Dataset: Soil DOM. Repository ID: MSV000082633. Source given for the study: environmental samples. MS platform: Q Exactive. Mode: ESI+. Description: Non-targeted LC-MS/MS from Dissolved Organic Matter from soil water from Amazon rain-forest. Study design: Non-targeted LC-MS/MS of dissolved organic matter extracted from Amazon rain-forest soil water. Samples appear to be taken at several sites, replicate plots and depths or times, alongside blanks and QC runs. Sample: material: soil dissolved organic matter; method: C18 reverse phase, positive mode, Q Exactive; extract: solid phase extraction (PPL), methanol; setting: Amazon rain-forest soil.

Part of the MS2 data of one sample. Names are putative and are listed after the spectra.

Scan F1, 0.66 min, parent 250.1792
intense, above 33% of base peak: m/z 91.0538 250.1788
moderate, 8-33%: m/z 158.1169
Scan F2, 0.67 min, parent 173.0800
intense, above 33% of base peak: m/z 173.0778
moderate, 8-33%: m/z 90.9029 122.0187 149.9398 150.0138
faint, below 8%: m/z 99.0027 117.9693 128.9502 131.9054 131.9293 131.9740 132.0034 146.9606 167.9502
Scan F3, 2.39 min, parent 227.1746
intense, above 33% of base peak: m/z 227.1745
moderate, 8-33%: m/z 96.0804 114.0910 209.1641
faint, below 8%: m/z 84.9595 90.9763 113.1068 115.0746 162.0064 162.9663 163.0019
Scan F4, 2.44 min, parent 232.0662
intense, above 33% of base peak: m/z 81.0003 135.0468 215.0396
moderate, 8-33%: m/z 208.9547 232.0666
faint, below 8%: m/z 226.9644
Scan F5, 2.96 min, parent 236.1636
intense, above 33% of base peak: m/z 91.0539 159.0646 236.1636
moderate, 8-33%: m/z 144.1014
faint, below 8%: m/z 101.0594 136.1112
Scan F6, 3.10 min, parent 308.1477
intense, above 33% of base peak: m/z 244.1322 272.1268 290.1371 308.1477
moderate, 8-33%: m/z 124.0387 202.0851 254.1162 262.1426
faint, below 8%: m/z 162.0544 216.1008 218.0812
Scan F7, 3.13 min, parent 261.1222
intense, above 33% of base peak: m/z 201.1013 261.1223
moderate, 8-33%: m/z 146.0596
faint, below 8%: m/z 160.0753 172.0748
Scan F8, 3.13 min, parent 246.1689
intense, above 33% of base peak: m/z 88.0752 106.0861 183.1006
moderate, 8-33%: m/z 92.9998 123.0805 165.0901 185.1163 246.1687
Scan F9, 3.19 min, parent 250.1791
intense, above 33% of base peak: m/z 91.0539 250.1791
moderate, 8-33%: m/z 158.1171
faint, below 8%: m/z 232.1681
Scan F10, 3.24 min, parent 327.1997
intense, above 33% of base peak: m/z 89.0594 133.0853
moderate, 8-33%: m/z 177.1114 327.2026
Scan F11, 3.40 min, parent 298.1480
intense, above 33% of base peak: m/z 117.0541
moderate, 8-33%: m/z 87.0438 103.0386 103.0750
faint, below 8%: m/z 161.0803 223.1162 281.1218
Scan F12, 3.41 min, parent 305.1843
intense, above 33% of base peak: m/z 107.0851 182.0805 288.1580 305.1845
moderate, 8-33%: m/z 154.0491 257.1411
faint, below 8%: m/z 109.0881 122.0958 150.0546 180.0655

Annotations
F1 (250.1792): C15H24NO2+; most likely C15H24NO2 as [M]+. No structure assigned.
Candidates, with the chance of each: C[N+](C)(CCCCCC(=O)O)Cc1ccccc1 as [M]+ (in silico): 0.21 | 8-(benzylamino)octanoic acid, O=C(O)CCCCCCCNCc1ccccc1 as [M+H]+: 0.03 | other: 0.76
Assigned peaks: m/z 91.0538 C7H7+ | m/z 158.1169 C8H16NO2+ | m/z 250.1788 precursor
F2 (173.0800): No annotation.
F3 (227.1746): The ion is C12H23N2O2+.
Assigned peaks: m/z 96.0804 C6H10N+ | m/z 113.1068 C6H13N2+ | m/z 114.0910 C6H12NO+ | m/z 115.0746 C6H11O2+ | m/z 209.1641 C12H21N2O+ | m/z 227.1745 precursor
F4 (232.0662): C6H18NO4S2+; most likely C6H14O4S2 as [M+NH4]+. No structure assigned. Class: Sulfonyls.
Candidates for C6H14O4S2 [M+NH4]+, with the chance of each: 1,4-bis(methylsulfonyl)butane, CS(=O)(=O)CCCCS(C)(=O)=O: 0.19 | 2,3-bis(methylsulfonyl)butane, CC(C(C)S(C)(=O)=O)S(C)(=O)=O: 0.11 | other: 0.70
Assigned peaks: m/z 81.0003 CH5O2S+ | m/z 135.0468 C5H11O2S+ | m/z 215.0396 C6H15O4S2+ | m/z 232.0666 precursor
F5 (236.1636): The ion is C14H22NO2+.
Candidates for C14H22NO2 [M]+, with the chance of each: C[N+](C)(CCCCC(=O)O)Cc1ccccc1 (in silico): 0.17 | other: 0.83
Assigned peaks: m/z 91.0539 C7H7+ | m/z 101.0594 C5H9O2+ | m/z 136.1112 C9H14N+ | m/z 144.1014 C7H14NO2+ | m/z 236.1636 precursor
F6 (308.1477): C16H22NO5+; most likely C16H21NO5 as [M+H]+. No structure assigned.
Assigned peaks: m/z 124.0387 C6H6NO2+ | m/z 162.0544 C9H8NO2+ | m/z 202.0851 C12H12NO2+ | m/z 216.1008 C13H14NO2+ | m/z 218.0812 C12H12NO3+ | m/z 244.1322 C15H18NO2+ | m/z 254.1162 C16H16NO2+ | m/z 262.1426 C15H20NO3+ | m/z 272.1268 C16H18NO3+ | m/z 290.1371 C16H20NO4+ | m/z 308.1477 precursor
F7 (261.1222): The ion is C14H17N2O3+.
Candidates for C14H16N2O3 [M+H]+, with the chance of each: N-acetyl-N-[2-(5-hydroxy-1H-indol-3-yl)ethyl]acetamide, CC(=O)N(CCc1c[nH]c2ccc(O)cc12)C(C)=O: 0.30 | 2-(5-hydroxy-1H-indol-3-yl)-1-morpholin-4-ylethanone, O=C(Cc1c[nH]c2ccc(O)cc12)N1CCOCC1: 0.15 | other: 0.55
Assigned peaks: m/z 146.0596 C9H8NO+ | m/z 160.0753 C10H10NO+ | m/z 172.0748 C11H10NO+ | m/z 201.1013 C12H13N2O+ | m/z 261.1223 precursor
F8 (246.1689): The ion is C12H24NO4+.
Assigned peaks: m/z 88.0752 C4H10NO+ | m/z 106.0861 C4H12NO2+ | m/z 123.0805 C8H11O+ | m/z 165.0901 C10H13O2+ | m/z 183.1006 C10H15O3+ | m/z 185.1163 C10H17O3+ | m/z 246.1687 precursor
F9 (250.1791): C15H24NO2+; most likely C15H24NO2 as [M]+. No structure assigned.
Candidates, with the chance of each: C[N+](C)(CCCCCC(=O)O)Cc1ccccc1 as [M]+ (in silico): 0.21 | 8-(benzylamino)octanoic acid, O=C(O)CCCCCCCNCc1ccccc1 as [M+H]+: 0.03 | other: 0.76
Assigned peaks: m/z 91.0539 C7H7+ | m/z 158.1171 C8H16NO2+ | m/z 232.1681 C15H22NO+ | m/z 250.1791 precursor
F10 (327.1997): The ion is C14H31O8+. Class: Organooxygen compounds.
Assigned peaks: m/z 89.0594 C4H9O2+ | m/z 133.0853 C6H13O3+ | m/z 177.1114 C8H17O4+ | m/z 327.2026 precursor
F11 (298.1480): The ion is C11H24NO8+. Class: Carboxylic acids and derivatives.
Assigned peaks: m/z 87.0438 C4H7O2+ | m/z 103.0386 C4H7O3+ | m/z 103.0750 C5H11O2+ | m/z 117.0541 C5H9O3+ | m/z 161.0803 C7H13O4+ | m/z 223.1162 C9H19O6+ | m/z 281.1218 C11H21O8+
F12 (305.1843): C17H25N2O3+; most likely C17H24N2O3 as [M+H]+. No structure assigned.
Assigned peaks: m/z 107.0851 C8H11+ | m/z 122.0958 C8H12N+ | m/z 150.0546 C8H8NO2+ | m/z 154.0491 C7H8NO3+ | m/z 180.0655 C9H10NO3+ | m/z 182.0805 C9H12NO3+ | m/z 288.1580 C17H22NO3+ | m/z 305.1845 precursor
